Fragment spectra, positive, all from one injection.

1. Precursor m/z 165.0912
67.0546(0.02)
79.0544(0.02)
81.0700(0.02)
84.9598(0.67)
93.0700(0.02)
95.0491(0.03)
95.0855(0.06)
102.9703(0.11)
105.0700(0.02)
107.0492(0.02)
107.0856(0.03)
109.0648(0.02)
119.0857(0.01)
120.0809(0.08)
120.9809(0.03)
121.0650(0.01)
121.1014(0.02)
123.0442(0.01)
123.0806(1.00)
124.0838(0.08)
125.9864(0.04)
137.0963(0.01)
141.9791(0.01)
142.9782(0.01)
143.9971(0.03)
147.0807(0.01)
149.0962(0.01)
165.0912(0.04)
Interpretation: The ion is C10H13O2+. Possibly formed in the source. (p = 1.00). RT 167 s.
Peak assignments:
- 165.0912 = C10H13O2+ (precursor)
- 123.0806 = C8H11O+ (loss of C2H2O)
- 95.0855 = C7H11+ (loss of C3H2O2)

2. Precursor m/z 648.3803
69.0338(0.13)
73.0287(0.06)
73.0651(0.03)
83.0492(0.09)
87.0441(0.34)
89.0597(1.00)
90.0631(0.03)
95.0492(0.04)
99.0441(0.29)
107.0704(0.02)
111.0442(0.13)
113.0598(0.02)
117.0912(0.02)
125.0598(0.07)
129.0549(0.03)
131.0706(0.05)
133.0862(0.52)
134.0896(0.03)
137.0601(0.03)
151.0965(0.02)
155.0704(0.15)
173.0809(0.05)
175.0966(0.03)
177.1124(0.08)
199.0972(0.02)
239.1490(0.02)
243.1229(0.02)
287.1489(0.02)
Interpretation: Ion C28H58NO15+, likely [M+NH4]+ of C28H54O15; structure open. (p = 0.95). RT 168 s.
Peak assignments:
- 177.1124 = C8H17O4+
- 173.0809 = C8H13O4+
- 155.0704 = C8H11O3+
- 133.0862 = C6H13O3+
- 131.0706 = C6H11O3+
- 125.0598 = C7H9O2+
- 111.0442 = C6H7O2+
- 99.0441 = C5H7O2+
- 95.0492 = C6H7O+
- 89.0597 = C4H9O2+
- 87.0441 = C4H7O2+
- 83.0492 = C5H7O+
- 73.0287 = C3H5O2+
- 69.0338 = C4H5O+
Chance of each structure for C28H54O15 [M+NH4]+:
- OCCOCCOCCOCCOCCOCCOC1COC2C(OCCOCCOCCOCCOCCO)COC12 (in silico): 0.14
- not listed: 0.86

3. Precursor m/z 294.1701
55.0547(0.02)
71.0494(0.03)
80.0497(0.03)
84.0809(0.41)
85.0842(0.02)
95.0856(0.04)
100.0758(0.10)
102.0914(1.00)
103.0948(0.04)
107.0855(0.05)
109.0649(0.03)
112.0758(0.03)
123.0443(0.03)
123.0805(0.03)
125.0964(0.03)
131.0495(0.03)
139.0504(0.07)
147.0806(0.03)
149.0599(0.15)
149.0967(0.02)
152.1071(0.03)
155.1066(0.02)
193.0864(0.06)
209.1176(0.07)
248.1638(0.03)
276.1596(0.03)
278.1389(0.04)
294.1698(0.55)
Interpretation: The ion is C16H24NO4+. (p = 1.00). RT 170 s.
Peak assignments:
- 294.1698 = C16H24NO4+ (precursor)
- 209.1176 = C12H17O3+ (loss of C4H7NO)
- 193.0864 = C11H13O3+
- 149.0599 = C9H9O2+
- 107.0855 = C8H11+
- 102.0914 = C5H12NO+
- 100.0758 = C5H10NO+
- 84.0809 = C5H10N+

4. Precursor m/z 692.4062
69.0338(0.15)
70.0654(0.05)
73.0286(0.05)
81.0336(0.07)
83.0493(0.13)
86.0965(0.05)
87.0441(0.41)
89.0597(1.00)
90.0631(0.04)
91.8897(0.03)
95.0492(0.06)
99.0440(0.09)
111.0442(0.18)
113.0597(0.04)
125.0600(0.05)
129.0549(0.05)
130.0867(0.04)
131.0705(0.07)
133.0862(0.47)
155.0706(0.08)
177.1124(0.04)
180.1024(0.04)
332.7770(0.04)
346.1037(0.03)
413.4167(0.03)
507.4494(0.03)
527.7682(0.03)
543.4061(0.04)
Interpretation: Ion C30H62NO16+, likely [M+NH4]+ of C30H58O16; structure open. (p = 0.93). RT 172 s.
Peak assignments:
- 180.1024 = C10H14NO2+
- 155.0706 = C8H11O3+
- 133.0862 = C6H13O3+
- 131.0705 = C6H11O3+
- 129.0549 = C6H9O3+
- 125.0600 = C7H9O2+
- 111.0442 = C6H7O2+
- 99.0440 = C5H7O2+
- 95.0492 = C6H7O+
- 89.0597 = C4H9O2+
- 87.0441 = C4H7O2+
- 83.0493 = C5H7O+
- 81.0336 = C5H5O+
- 73.0286 = C3H5O2+
- 69.0338 = C4H5O+
Chance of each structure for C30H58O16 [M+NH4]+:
- OCCOCCOCCOCCOCCOCCOC1COC2C(OCCOCCOCCOCCOCCOCCO)COC12 (in silico): 0.13
- O=C(O)CCCCC(=O)OCCOCCOCCOCCOCCOCCOCCOCCOCCOCCOCCOCCO: 0.05
- O=C(CCCCC(=O)OCCOCCOCCOCCOCCOCCO)OCCOCCOCCOCCOCCOCCO (in silico): 0.03
- not listed: 0.79

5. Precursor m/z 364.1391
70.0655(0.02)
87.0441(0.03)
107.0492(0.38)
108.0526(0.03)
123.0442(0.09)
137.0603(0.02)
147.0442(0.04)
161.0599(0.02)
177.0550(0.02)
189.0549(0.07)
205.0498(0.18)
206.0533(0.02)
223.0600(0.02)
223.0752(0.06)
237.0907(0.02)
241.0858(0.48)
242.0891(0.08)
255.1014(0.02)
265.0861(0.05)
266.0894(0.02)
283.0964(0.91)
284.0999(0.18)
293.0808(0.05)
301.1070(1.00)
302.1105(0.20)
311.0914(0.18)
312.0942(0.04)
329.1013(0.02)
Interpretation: Ion C18H22NO7+, likely [M+NH4]+ of C18H18O7; structure open. (p = 0.99). RT 172 s.
Peak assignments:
- 311.0914 = C18H15O5+ (loss of 2 H2O + NH3)
- 301.1070 = C17H17O5+ (loss of CH5NO2)
- 293.0808 = C18H13O4+ (loss of H9NO3)
- 283.0964 = C17H15O4+ (loss of CH7NO3)
- 265.0861 = C17H13O3+ (loss of CH9NO4)
- 241.0858 = C15H13O3+
- 223.0752 = C15H11O2+
- 205.0498 = C11H9O4+
- 189.0549 = C11H9O3+
- 123.0442 = C7H7O2+
- 107.0492 = C7H7O+

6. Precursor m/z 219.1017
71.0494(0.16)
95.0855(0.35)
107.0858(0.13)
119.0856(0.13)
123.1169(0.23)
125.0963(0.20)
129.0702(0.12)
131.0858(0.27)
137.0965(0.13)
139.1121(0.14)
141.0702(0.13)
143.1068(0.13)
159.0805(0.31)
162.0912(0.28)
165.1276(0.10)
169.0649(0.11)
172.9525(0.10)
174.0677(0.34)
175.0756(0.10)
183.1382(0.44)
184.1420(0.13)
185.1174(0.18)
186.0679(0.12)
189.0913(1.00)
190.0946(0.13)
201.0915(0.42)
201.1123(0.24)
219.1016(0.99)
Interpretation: The ion is C13H15O3+. (p = 1.00). RT 174 s.
Peak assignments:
- 219.1016 = C13H15O3+ (precursor)
- 201.0915 = C13H13O2+ (loss of H2O)
- 189.0913 = C12H13O2+ (loss of CH2O)
- 186.0679 = C12H10O2+•
- 175.0756 = C11H11O2+ (loss of C2H4O)
- 174.0677 = C11H10O2+•
- 169.0649 = C12H9O+ (loss of CH6O2)
- 159.0805 = C11H11O+ (loss of C2H4O2)
- 141.0702 = C11H9+ (loss of C2H6O3)
- 137.0965 = C9H13O+ (loss of C4H2O2)
- 131.0858 = C10H11+ (loss of C3H4O3)
- 129.0702 = C10H9+ (loss of C3H6O3)
- 119.0856 = C9H11+
- 107.0858 = C8H11+
- 95.0855 = C7H11+
- 71.0494 = C4H7O+

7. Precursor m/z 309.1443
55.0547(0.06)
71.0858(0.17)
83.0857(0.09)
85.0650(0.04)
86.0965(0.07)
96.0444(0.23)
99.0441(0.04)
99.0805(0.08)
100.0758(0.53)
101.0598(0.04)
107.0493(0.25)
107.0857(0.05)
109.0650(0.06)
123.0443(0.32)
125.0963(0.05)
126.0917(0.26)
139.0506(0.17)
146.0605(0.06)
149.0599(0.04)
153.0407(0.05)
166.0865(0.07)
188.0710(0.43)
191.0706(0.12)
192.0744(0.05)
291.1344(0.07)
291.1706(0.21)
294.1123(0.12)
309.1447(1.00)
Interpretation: Tentative composition C15H21N2O5+. (p = 0.76). RT 176 s.
Peak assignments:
- 309.1447 = C15H21N2O5+ (precursor)
- 291.1344 = C15H19N2O4+ (loss of H2O)
- 191.0706 = C11H11O3+
- 188.0710 = C11H10NO2+
- 166.0865 = C9H12NO2+
- 149.0599 = C9H9O2+
- 146.0605 = C9H8NO+
- 139.0506 = C6H7N2O2+
- 126.0917 = C7H12NO+
- 125.0963 = C8H13O+
- 123.0443 = C7H7O2+
- 109.0650 = C7H9O+
- 107.0857 = C8H11+
- 107.0493 = C7H7O+
- 101.0598 = C5H9O2+
- 100.0758 = C5H10NO+
- 99.0805 = C6H11O+
- 99.0441 = C5H7O2+
- 96.0444 = C5H6NO+
- 86.0965 = C5H12N+
- 85.0650 = C5H9O+
- 83.0857 = C6H11+
- 71.0858 = C5H11+
- 55.0547 = C4H7+

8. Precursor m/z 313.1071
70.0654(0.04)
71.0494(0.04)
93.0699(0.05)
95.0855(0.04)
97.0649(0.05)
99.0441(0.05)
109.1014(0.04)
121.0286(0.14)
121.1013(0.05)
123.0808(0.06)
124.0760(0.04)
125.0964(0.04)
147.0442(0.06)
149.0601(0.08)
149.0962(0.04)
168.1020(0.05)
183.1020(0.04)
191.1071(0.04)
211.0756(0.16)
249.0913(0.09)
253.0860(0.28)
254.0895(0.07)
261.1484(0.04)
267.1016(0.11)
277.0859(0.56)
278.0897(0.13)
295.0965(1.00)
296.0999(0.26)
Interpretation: The ion is C18H17O5+. (p = 1.00). RT 180 s.
Peak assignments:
- 295.0965 = C18H15O4+ (loss of H2O)
- 277.0859 = C18H13O3+ (loss of 2 H2O)
- 267.1016 = C17H15O3+ (loss of CH2O2)
- 253.0860 = C16H13O3+ (loss of C2H4O2)
- 249.0913 = C17H13O2+ (loss of CH2O2 + H2O)
- 211.0756 = C14H11O2+
- 149.0962 = C10H13O+
- 149.0601 = C9H9O2+
- 147.0442 = C9H7O2+
- 123.0808 = C8H11O+
- 121.0286 = C7H5O2+
- 99.0441 = C5H7O2+
- 97.0649 = C6H9O+
- 93.0699 = C7H9+

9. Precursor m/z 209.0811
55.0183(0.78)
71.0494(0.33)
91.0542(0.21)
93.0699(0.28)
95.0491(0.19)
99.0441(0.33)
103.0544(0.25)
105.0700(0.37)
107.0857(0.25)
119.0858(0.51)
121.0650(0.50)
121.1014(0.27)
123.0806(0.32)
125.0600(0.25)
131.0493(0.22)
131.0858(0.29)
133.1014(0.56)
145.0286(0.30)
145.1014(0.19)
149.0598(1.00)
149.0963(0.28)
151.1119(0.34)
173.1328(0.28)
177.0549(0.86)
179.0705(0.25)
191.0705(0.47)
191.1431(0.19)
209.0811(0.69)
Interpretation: The ion is C11H13O4+. (p = 1.00). RT 182 s.
Peak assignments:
- 209.0811 = C11H13O4+ (precursor)
- 191.0705 = C11H11O3+ (loss of H2O)
- 179.0705 = C10H11O3+ (loss of CH2O)
- 177.0549 = C10H9O3+ (loss of CH4O)
- 149.0598 = C9H9O2+ (loss of C2H4O2)
- 145.0286 = C9H5O2+ (loss of C2H8O2)
- 131.0858 = C10H11+ (loss of CH2O4)
- 131.0493 = C9H7O+ (loss of C2H6O3)
- 125.0600 = C7H9O2+ (loss of C4H4O2)
- 123.0806 = C8H11O+ (loss of C3H2O3)
- 121.1014 = C9H13+ (loss of C2O4)
- 121.0650 = C8H9O+ (loss of C3H4O3)
- 119.0858 = C9H11+ (loss of C2H2O4)
- 107.0857 = C8H11+
- 105.0700 = C8H9+
- 103.0544 = C8H7+
- 99.0441 = C5H7O2+
- 95.0491 = C6H7O+
- 93.0699 = C7H9+
- 91.0542 = C7H7+
- 71.0494 = C4H7O+
- 55.0183 = C3H3O+

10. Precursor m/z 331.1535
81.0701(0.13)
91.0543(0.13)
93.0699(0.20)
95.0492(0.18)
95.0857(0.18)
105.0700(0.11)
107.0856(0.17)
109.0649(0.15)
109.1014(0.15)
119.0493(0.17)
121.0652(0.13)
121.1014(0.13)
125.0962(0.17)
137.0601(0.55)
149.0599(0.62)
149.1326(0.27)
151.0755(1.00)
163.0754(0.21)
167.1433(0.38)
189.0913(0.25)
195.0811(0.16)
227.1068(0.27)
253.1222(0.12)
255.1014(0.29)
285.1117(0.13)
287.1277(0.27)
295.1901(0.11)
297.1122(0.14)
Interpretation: The ion is C19H23O5+. (p = 1.00). RT 197 s.
Peak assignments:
- 297.1122 = C18H17O4+ (loss of CH6O)
- 287.1277 = C17H19O4+ (loss of C2H4O)
- 285.1117 = C17H17O4+ (loss of C2H6O)
- 255.1014 = C16H15O3+ (loss of C3H8O2)
- 253.1222 = C17H17O2+ (loss of C2H6O3)
- 227.1068 = C15H15O2+
- 195.0811 = C14H11O+
- 189.0913 = C12H13O2+
- 167.1433 = C11H19O+
- 163.0754 = C10H11O2+
- 151.0755 = C9H11O2+
- 149.1326 = C11H17+
- 149.0599 = C9H9O2+
- 137.0601 = C8H9O2+
- 125.0962 = C8H13O+
- 121.1014 = C9H13+
- 121.0652 = C8H9O+
- 119.0493 = C8H7O+
- 109.1014 = C8H13+
- 109.0649 = C7H9O+
- 107.0856 = C8H11+
- 105.0700 = C8H9+
- 95.0857 = C7H11+
- 95.0492 = C6H7O+
- 93.0699 = C7H9+
- 91.0543 = C7H7+
- 81.0701 = C6H9+

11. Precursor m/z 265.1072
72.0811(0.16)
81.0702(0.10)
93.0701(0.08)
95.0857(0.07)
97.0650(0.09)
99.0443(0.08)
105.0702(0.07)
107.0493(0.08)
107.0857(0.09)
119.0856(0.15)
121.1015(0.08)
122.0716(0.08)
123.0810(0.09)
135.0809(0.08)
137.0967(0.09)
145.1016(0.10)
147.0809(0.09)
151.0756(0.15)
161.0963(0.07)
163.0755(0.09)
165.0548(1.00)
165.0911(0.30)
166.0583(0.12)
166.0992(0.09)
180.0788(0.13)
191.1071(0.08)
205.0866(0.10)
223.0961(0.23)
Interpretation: The ion is C14H17O5+. (p = 1.00). RT 202 s.
Peak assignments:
- 223.0961 = C12H15O4+ (loss of C2H2O)
- 205.0866 = C12H13O3+ (loss of C2H4O2)
- 191.1071 = C12H15O2+ (loss of C2H2O3)
- 180.0788 = C10H12O3+•
- 165.0911 = C10H13O2+
- 165.0548 = C9H9O3+
- 163.0755 = C10H11O2+
- 161.0963 = C11H13O+
- 151.0756 = C9H11O2+
- 147.0809 = C10H11O+
- 145.1016 = C11H13+
- 137.0967 = C9H13O+
- 135.0809 = C9H11O+
- 123.0810 = C8H11O+
- 121.1015 = C9H13+
- 119.0856 = C9H11+
- 107.0857 = C8H11+
- 107.0493 = C7H7O+
- 105.0702 = C8H9+
- 99.0443 = C5H7O2+
- 97.0650 = C6H9O+
- 95.0857 = C7H11+
- 93.0701 = C7H9+
- 81.0702 = C6H9+

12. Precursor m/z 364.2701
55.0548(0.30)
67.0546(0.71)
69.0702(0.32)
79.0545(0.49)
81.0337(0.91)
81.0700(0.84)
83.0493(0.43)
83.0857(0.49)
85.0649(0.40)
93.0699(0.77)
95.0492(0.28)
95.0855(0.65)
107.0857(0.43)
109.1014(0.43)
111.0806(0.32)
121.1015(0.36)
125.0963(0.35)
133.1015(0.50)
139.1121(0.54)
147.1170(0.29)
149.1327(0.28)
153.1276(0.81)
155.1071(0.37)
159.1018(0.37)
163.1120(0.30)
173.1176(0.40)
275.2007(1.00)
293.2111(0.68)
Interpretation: Ion C18H38NO6+, likely [M+NH4]+ of C18H34O6; structure open. (p = 0.95). RT 206 s.
Peak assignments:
- 293.2111 = C18H29O3+ (loss of H9NO3)
- 275.2007 = C18H27O2+ (loss of H11NO4)
- 173.1176 = C9H17O3+
- 163.1120 = C11H15O+
- 159.1018 = C8H15O3+
- 155.1071 = C9H15O2+
- 153.1276 = C10H17O+
- 149.1327 = C11H17+
- 147.1170 = C11H15+
- 139.1121 = C9H15O+
- 133.1015 = C10H13+
- 125.0963 = C8H13O+
- 121.1015 = C9H13+
- 111.0806 = C7H11O+
- 109.1014 = C8H13+
- 107.0857 = C8H11+
- 95.0855 = C7H11+
- 95.0492 = C6H7O+
- 93.0699 = C7H9+
- 85.0649 = C5H9O+
- 83.0857 = C6H11+
- 83.0493 = C5H7O+
- 81.0700 = C6H9+
- 81.0337 = C5H5O+
- 79.0545 = C6H7+
- 69.0702 = C5H9+
- 67.0546 = C5H7+
- 55.0548 = C4H7+

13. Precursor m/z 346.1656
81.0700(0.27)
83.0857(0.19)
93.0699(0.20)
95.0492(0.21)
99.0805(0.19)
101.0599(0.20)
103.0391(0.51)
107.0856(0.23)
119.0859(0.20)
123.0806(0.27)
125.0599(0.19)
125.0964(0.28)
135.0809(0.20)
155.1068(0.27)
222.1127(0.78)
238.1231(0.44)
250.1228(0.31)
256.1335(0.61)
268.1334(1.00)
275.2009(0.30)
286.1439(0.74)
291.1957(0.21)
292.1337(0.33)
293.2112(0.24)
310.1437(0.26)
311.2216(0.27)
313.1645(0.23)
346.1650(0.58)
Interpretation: The ion is C19H24NO5+. (p = 0.99). RT 206 s.
Peak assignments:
- 346.1650 = C19H24NO5+ (precursor)
- 310.1437 = C19H20NO3+ (loss of 2 H2O)
- 292.1337 = C19H18NO2+ (loss of 3 H2O)
- 286.1439 = C17H20NO3+ (loss of C2H4O2)
- 268.1334 = C17H18NO2+ (loss of C2H6O3)
- 256.1335 = C16H18NO2+ (loss of C3H6O3)
- 250.1228 = C17H16NO+ (loss of C2H8O4)
- 238.1231 = C16H16NO+
- 222.1127 = C12H16NO3+
- 155.1068 = C9H15O2+
- 135.0809 = C9H11O+
- 125.0964 = C8H13O+
- 125.0599 = C7H9O2+
- 123.0806 = C8H11O+
- 119.0859 = C9H11+
- 107.0856 = C8H11+
- 103.0391 = C4H7O3+
- 101.0599 = C5H9O2+
- 99.0805 = C6H11O+
- 95.0492 = C6H7O+
- 93.0699 = C7H9+
- 83.0857 = C6H11+
- 81.0700 = C6H9+

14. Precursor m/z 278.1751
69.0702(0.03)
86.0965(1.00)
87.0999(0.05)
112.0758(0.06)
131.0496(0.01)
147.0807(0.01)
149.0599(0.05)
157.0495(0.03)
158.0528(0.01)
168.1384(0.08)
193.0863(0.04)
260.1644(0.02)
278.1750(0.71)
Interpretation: The ion is C16H24NO3+. Likely class: Piperidines. (p = 1.00). RT 219 s.
Peak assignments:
- 278.1750 = C16H24NO3+ (precursor)
- 193.0863 = C11H13O3+ (loss of C5H11N)
- 168.1384 = C10H18NO+
- 149.0599 = C9H9O2+
- 112.0758 = C6H10NO+
- 86.0965 = C5H12N+

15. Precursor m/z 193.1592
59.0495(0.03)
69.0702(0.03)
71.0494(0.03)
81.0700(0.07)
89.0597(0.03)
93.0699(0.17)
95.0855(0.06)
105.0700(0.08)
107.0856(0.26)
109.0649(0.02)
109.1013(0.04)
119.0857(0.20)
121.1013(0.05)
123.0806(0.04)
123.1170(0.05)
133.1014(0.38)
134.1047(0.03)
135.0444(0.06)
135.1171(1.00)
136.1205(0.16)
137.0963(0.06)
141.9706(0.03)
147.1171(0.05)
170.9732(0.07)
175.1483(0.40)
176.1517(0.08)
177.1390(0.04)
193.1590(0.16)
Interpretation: Ion C13H21O+, likely [M+H]+ of C13H20O; structure open. (p = 0.79). RT 220 s.
Peak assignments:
- 193.1590 = C13H21O+ (precursor)
- 175.1483 = C13H19+ (loss of H2O)
- 147.1171 = C11H15+ (loss of C2H6O)
- 137.0963 = C9H13O+ (loss of C4H8)
- 135.1171 = C10H15+ (loss of C3H6O)
- 133.1014 = C10H13+ (loss of C3H8O)
- 123.1170 = C9H15+ (loss of C4H6O)
- 121.1013 = C9H13+ (loss of C4H8O)
- 119.0857 = C9H11+ (loss of C4H10O)
- 109.1013 = C8H13+ (loss of C5H8O)
- 107.0856 = C8H11+ (loss of C5H10O)
- 105.0700 = C8H9+ (loss of C5H12O)
- 95.0855 = C7H11+ (loss of C6H10O)
- 93.0699 = C7H9+
- 81.0700 = C6H9+
Chance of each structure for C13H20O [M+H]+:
- Ionone, CC(=O)C=CC1C(C)=CCCC1(C)C: 0.10
- 1-(3-methyl-6-prop-1-en-2-ylcyclohex-2-en-1-yl)propan-2-one, C=C(C)C1CCC(C)=CC1CC(C)=O: 0.05
- pseudoionone, CC(=O)C=CC=C(C)CCC=C(C)C: 0.04
- not listed: 0.81

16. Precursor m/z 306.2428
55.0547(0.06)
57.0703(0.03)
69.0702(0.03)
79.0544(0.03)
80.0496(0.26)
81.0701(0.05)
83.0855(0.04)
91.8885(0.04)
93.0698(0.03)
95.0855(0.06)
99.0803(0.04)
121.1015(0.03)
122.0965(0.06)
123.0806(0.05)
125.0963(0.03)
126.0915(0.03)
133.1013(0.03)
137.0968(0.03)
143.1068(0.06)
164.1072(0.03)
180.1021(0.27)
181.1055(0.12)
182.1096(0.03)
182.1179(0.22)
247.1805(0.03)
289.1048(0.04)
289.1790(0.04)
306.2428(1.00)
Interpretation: The ion is C19H32NO2+. (p = 0.99). RT 228 s.
Peak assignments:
- 306.2428 = C19H32NO2+ (precursor)
- 182.1179 = C10H16NO2+
- 180.1021 = C10H14NO2+
- 164.1072 = C10H14NO+
- 143.1068 = C8H15O2+
- 137.0968 = C9H13O+
- 133.1013 = C10H13+
- 126.0915 = C7H12NO+
- 125.0963 = C8H13O+
- 123.0806 = C8H11O+
- 122.0965 = C8H12N+
- 121.1015 = C9H13+
- 99.0803 = C6H11O+
- 95.0855 = C7H11+
- 93.0698 = C7H9+
- 83.0855 = C6H11+
- 81.0701 = C6H9+
- 80.0496 = C5H6N+
- 79.0544 = C6H7+
- 69.0702 = C5H9+
- 57.0703 = C4H9+
- 55.0547 = C4H7+
Chance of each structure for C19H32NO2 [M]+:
- 14-pyridin-1-ium-1-yltetradecanoic acid, O=C(O)CCCCCCCCCCCCC[n+]1ccccc1: 0.11
- not listed: 0.89

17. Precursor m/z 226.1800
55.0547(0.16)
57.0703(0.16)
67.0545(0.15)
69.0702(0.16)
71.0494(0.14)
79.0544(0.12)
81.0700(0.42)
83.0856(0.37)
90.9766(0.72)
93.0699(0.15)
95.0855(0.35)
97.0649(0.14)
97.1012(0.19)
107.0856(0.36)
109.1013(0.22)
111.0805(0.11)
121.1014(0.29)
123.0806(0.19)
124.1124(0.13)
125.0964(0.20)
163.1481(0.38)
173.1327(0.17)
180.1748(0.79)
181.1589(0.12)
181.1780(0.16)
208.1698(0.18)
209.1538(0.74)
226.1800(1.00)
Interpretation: The ion is C13H24NO2+. (p = 0.98). RT 229 s.
Peak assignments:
- 226.1800 = C13H24NO2+ (precursor)
- 209.1538 = C13H21O2+ (loss of NH3)
- 208.1698 = C13H22NO+ (loss of H2O)
- 181.1589 = C12H21O+ (loss of CH3NO)
- 180.1748 = C12H22N+ (loss of CH2O2)
- 173.1327 = C13H17+ (loss of 2 H2O + NH3)
- 163.1481 = C12H19+ (loss of CH5NO2)
- 125.0964 = C8H13O+
- 124.1124 = C8H14N+
- 123.0806 = C8H11O+
- 121.1014 = C9H13+
- 111.0805 = C7H11O+
- 109.1013 = C8H13+
- 107.0856 = C8H11+
- 97.1012 = C7H13+
- 97.0649 = C6H9O+
- 95.0855 = C7H11+
- 93.0699 = C7H9+
- 83.0856 = C6H11+
- 81.0700 = C6H9+
- 79.0544 = C6H7+
- 71.0494 = C4H7O+
- 69.0702 = C5H9+
- 67.0545 = C5H7+
- 57.0703 = C4H9+
- 55.0547 = C4H7+

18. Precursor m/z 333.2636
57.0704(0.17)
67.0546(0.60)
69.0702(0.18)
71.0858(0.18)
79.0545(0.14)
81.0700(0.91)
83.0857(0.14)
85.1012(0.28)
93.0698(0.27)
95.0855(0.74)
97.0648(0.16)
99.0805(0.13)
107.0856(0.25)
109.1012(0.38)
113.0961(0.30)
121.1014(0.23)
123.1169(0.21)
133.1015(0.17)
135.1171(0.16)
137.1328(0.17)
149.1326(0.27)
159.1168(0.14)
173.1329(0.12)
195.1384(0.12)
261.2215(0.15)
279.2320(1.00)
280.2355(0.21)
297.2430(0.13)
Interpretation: Ion C18H37O5+, likely [M+H]+ of C18H36O5; structure open. (p = 0.98). RT 241 s.
Peak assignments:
- 297.2430 = C18H33O3+ (loss of 2 H2O)
- 279.2320 = C18H31O2+ (loss of 3 H2O)
- 261.2215 = C18H29O+ (loss of H8O4)
- 173.1329 = C13H17+
- 159.1168 = C12H15+
- 149.1326 = C11H17+
- 137.1328 = C10H17+
- 135.1171 = C10H15+
- 133.1015 = C10H13+
- 123.1169 = C9H15+
- 121.1014 = C9H13+
- 113.0961 = C7H13O+
- 109.1012 = C8H13+
- 107.0856 = C8H11+
- 99.0805 = C6H11O+
- 97.0648 = C6H9O+
- 95.0855 = C7H11+
- 93.0698 = C7H9+
- 85.1012 = C6H13+
- 83.0857 = C6H11+
- 81.0700 = C6H9+
- 79.0545 = C6H7+
- 71.0858 = C5H11+
- 69.0702 = C5H9+
- 67.0546 = C5H7+
- 57.0704 = C4H9+
Chance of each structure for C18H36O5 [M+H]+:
- CCCCCC(O)C(O)CC(O)CCCCCCCCC(=O)O (in silico): 0.05
- 9,10,13-trihydroxystearic acid, CCCCCC(O)CCC(O)C(O)CCCCCCCC(=O)O: 0.04
- 9,12,13-trihydroxyoctadecanoic acid, CCCCCC(O)C(O)CCC(O)CCCCCCCC(=O)O (in silico): 0.03
- not listed: 0.88

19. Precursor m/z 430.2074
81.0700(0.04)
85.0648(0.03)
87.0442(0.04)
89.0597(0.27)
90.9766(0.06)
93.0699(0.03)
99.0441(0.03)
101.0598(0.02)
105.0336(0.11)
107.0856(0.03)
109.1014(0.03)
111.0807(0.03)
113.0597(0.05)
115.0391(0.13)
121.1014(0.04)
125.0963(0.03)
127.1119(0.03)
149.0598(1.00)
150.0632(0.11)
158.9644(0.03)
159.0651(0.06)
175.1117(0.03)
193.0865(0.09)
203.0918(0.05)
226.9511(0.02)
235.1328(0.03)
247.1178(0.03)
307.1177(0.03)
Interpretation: Ion C20H32NO9+, likely [M+NH4]+ of C20H28O9; structure open. Likely class: Benzene and substituted derivatives. (p = 0.95). RT 241 s.
Peak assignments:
- 203.0918 = C9H15O5+
- 193.0865 = C11H13O3+
- 159.0651 = C7H11O4+
- 149.0598 = C9H9O2+
- 115.0391 = C5H7O3+
- 113.0597 = C6H9O2+
- 105.0336 = C7H5O+
- 89.0597 = C4H9O2+
- 81.0700 = C6H9+
Chance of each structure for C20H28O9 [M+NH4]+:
- O=C(CCCC(=O)OCCOCCOC(=O)c1ccccc1)OCCOCCO (in silico): 0.12
- not listed: 0.88

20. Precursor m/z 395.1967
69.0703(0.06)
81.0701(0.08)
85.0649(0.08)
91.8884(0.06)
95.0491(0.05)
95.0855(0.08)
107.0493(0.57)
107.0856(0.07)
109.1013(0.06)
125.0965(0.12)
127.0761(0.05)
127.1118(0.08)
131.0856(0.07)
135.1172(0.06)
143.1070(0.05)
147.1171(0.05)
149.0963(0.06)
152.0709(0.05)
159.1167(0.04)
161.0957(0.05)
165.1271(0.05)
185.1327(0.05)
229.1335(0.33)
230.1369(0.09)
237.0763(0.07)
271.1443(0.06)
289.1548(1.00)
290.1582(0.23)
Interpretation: Ion C23H27N2O4+, likely [M+H]+ of C23H26N2O4; structure open. (p = 0.91). RT 247 s.
Peak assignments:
- 289.1548 = C16H21N2O3+
- 271.1443 = C16H19N2O2+
- 229.1335 = C14H17N2O+
- 185.1327 = C14H17+
- 165.1271 = C11H17O+
- 161.0957 = C11H13O+
- 159.1167 = C12H15+
- 152.0709 = C8H10NO2+
- 149.0963 = C10H13O+
- 147.1171 = C11H15+
- 143.1070 = C8H15O2+
- 135.1172 = C10H15+
- 131.0856 = C10H11+
- 127.1118 = C8H15O+
- 127.0761 = C7H11O2+
- 125.0965 = C8H13O+
- 109.1013 = C8H13+
- 107.0856 = C8H11+
- 107.0493 = C7H7O+
- 95.0855 = C7H11+
- 95.0491 = C6H7O+
- 85.0649 = C5H9O+
- 81.0701 = C6H9+
- 69.0703 = C5H9+

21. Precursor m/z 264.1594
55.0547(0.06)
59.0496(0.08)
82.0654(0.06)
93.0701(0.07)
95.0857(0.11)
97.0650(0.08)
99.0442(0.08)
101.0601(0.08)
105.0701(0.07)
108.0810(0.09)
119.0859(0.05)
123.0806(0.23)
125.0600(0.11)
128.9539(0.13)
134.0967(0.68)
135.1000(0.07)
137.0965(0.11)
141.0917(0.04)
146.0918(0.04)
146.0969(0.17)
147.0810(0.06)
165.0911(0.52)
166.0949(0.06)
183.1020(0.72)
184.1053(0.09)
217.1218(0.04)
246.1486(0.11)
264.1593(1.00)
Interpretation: The ion is C15H22NO3+. (p = 0.99). RT 252 s.
Peak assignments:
- 264.1593 = C15H22NO3+ (precursor)
- 246.1486 = C15H20NO2+ (loss of H2O)
- 217.1218 = C14H17O2+ (loss of CH5NO)
- 183.1020 = C10H15O3+ (loss of C5H7N)
- 165.0911 = C10H13O2+ (loss of C5H9NO)
- 147.0810 = C10H11O+
- 146.0969 = C10H12N+
- 141.0917 = C8H13O2+
- 137.0965 = C9H13O+
- 134.0967 = C9H12N+
- 125.0600 = C7H9O2+
- 123.0806 = C8H11O+
- 119.0859 = C9H11+
- 108.0810 = C7H10N+
- 105.0701 = C8H9+
- 101.0601 = C5H9O2+
- 99.0442 = C5H7O2+
- 97.0650 = C6H9O+
- 95.0857 = C7H11+
- 93.0701 = C7H9+
- 82.0654 = C5H8N+
- 59.0496 = C3H7O+
- 55.0547 = C4H7+

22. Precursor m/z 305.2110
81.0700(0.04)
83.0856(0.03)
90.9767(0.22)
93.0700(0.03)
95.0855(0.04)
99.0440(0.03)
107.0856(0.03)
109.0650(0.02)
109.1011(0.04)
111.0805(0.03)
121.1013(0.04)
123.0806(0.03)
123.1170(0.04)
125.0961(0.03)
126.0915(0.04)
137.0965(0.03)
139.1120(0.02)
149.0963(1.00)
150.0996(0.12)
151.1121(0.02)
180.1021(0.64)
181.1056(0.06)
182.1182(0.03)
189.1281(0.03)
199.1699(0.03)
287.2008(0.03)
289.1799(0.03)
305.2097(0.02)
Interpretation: Ion C19H29O3+, likely [M+H]+ of C19H28O3; structure open. (p = 0.94). RT 253 s.
Peak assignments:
- 305.2097 = C19H29O3+ (precursor)
- 149.0963 = C10H13O+
- 123.1170 = C9H15+
- 95.0855 = C7H11+
Chance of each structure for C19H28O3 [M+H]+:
- Cc1cc(C)c2c(c1C)OC(C)(CCCC(C)C(=O)O)CC2 (in silico): 0.15
- not listed: 0.85
